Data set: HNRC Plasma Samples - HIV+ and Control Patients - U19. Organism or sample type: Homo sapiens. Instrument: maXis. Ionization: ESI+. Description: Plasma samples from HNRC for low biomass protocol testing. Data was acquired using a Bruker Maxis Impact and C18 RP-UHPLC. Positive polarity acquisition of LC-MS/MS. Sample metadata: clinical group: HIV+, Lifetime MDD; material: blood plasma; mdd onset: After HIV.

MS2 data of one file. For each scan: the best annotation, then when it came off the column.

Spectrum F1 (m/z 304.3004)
{"ms2": [[91.054, 100, "C7H7+"], [92.058, 4], [212.238, 94, "C14H30N+"], [213.242, 9], [304.299, 65, "C21H38N+ (precursor)"]]}
Composition C21H38N+; not identified further. Confidence 1.00. RT = 6.8 min

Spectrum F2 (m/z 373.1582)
{"ms2": [[150.037, 19, "C8H8NS+"], [178.032, 100, "C9H8NOS+"], [179.035, 11], [180.028, 6], [223.090, 2, "C11H15N2OS+"]]}
[M+H]+, C20H24N2O3S, COc1ccc(C2Sc3ccccc3N(CCN(C)C)C(=O)C2O)cc1, Desacetyldiltiazem [level 2]. RT = 4.4 min

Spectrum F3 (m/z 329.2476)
{"ms2": [[91.054, 44, "C7H7+"], [93.069, 39], [95.086, 44, "C7H11+"], [105.070, 57, "C8H9+"], [107.086, 41, "C8H11+"], [109.101, 24, "C8H13+"], [117.070, 39, "C9H9+"], [119.085, 63, "C9H11+"], [121.101, 36, "C9H13+"], [131.086, 100, "C10H11+"], [133.101, 64, "C10H13+"], [143.086, 27, "C11H11+"], [145.101, 62, "C11H13+"], [147.117, 40, "C11H15+"], [157.101, 34, "C12H13+"], [159.118, 69], [161.133, 52, "C12H17+"], [173.133, 45, "C13H17+"], [175.147, 39, "C13H19+"], [215.178, 23], [269.228, 25], [329.246, 73, "C22H33O2+ (precursor)"]]}
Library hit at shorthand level: FA 22:6 | C22H32O2 | [M+H]+. RT = 8.4 min

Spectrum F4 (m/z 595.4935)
{"ms2": [[81.070, 28, "C6H9+"], [95.085, 59, "C7H11+"], [109.102, 42, "C8H13+"], [111.116, 30, "C8H15+"], [121.102, 64, "C9H13+"], [123.115, 32], [135.116, 34, "C10H15+"], [139.111, 72, "C9H15O+"], [161.131, 27], [169.122, 36, "C10H17O2+"], [185.117, 28, "C10H17O3+"], [203.126, 34], [277.216, 28, "C18H29O2+"], [279.230, 44, "C18H31O2+"], [293.246, 33, "C19H33O2+"], [391.358, 100, "C26H47O2+"], [403.355, 26, "C27H47O2+"], [405.371, 47, "C27H49O2+"], [435.346, 48, "C27H47O4+"], [559.471, 87, "C36H63O4+"], [577.484, 34, "C36H65O5+"], [593.476, 28]]}
Best ion formula, uncertain: C36H67O6+. Confidence 0.89. RT = 9.5 min.
Structure candidates for C36H66O6 [M+H]+, most likely first: 13,24-dioxohexatriacontanedioic acid, O=C(O)CCCCCCCCCCCC(=O)CCCCCCCCCCC(=O)CCCCCCCCCCCC(=O)O, p=0.04; CCCCCCC(O)CC=CCCCCCCC(C(=O)O)C(=CCCCCCCCCO)CCCCCCCC(=O)O, p=0.03; not listed, p=0.93

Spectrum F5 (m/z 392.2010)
{"ms2": [[92.050, 4, "C6H6N+"], [108.045, 17, "C6H6NO+"], [120.082, 8, "C8H10N+"], [146.096, 8, "C10H12N+"], [156.011, 100, "C6H6NO2S+"], [157.013, 7], [169.013, 3], [202.158, 13, "C14H20N+"], [237.198, 4], [239.171, 4], [241.101, 11, "C11H17N2O2S+"]]}
C20H30N3O3S+; most likely C20H29N3O3S as [M+H]+. No structure assigned. Confidence 0.98. RT = 5.8 min.
Structure candidates for C20H29N3O3S [M+H]+, most likely first: CC(C)CN(CC(O)C(N)Cc1ccccc1)S(=O)(=O)c1ccc(N)cc1, p=0.50; not listed, p=0.50

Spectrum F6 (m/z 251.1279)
{"ms2": [[121.029, 4, "C7H5O2+"], [131.002, 4], [135.044, 31, "C8H7O2+"], [136.048, 4], [139.039, 46, "C7H7O3+"], [140.042, 5], [153.054, 47, "C8H9O3+"], [205.122, 4], [209.117, 100, "C12H17O3+"], [210.122, 5], [217.936, 3]]}
C14H19O4+; most likely C14H18O4 as [M+H]+. No structure assigned. Confidence 0.79. RT = 6.0 min

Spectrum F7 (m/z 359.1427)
{"ms2": [[109.010, 3], [150.037, 26, "C8H8NS+"], [151.040, 2], [152.034, 2], [178.032, 100, "C9H8NOS+"], [179.035, 12], [180.029, 5], [209.075, 6, "C10H13N2OS+"], [234.112, 8, "C13H16NO3+"]]}
C19H23N2O3S+; most likely C19H22N2O3S as [M+H]+. No structure assigned. Confidence 0.93. RT = 4.4 min.
Structure candidates for C19H22N2O3S [M+H]+, most likely first: CNCCN1C(=O)C(O)C(c2ccc(OC)cc2)Sc2ccccc21, p=0.50; Deacetyl-O-demethyldiltiazem, CN(C)CCN1C(=O)C(O)C(c2ccc(O)cc2)Sc2ccccc21, p=0.24; not listed, p=0.26

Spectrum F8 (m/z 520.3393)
{"ms2": [[86.097, 4, "C5H12N+"], [104.107, 22, "C5H14NO+"], [105.069, 3], [105.110, 3], [124.999, 4], [184.073, 100, "C5H15NO4P+"], [185.073, 4], [337.273, 3], [481.233, 5], [502.326, 4], [520.340, 17, "C26H51NO7P+ (precursor)"]]}
Level 3: LPC 18:2 | C26H50NO7P | [M+H]+. RT = 6.8 min

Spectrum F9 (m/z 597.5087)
{"ms2": [[97.102, 56, "C7H13+"], [109.101, 77, "C8H13+"], [121.103, 62], [123.119, 33], [125.095, 63, "C8H13O+"], [137.096, 33, "C9H13O+"], [137.132, 30, "C10H17+"], [139.112, 46, "C9H15O+"], [141.129, 39], [151.112, 56, "C10H15O+"], [155.145, 37], [161.132, 45, "C12H17+"], [245.226, 78, "C18H29+"], [263.236, 100, "C18H31O+"], [279.231, 63, "C18H31O2+"], [281.246, 46, "C18H33O2+"], [284.811, 31], [405.375, 59], [561.486, 42, "C36H65O4+"], [562.496, 35, "C36H66O4+•"], [579.497, 44, "C36H67O5+"], [595.431, 30]]}
Composition C36H69O6+; not identified further. Confidence 0.90. RT = 9.8 min
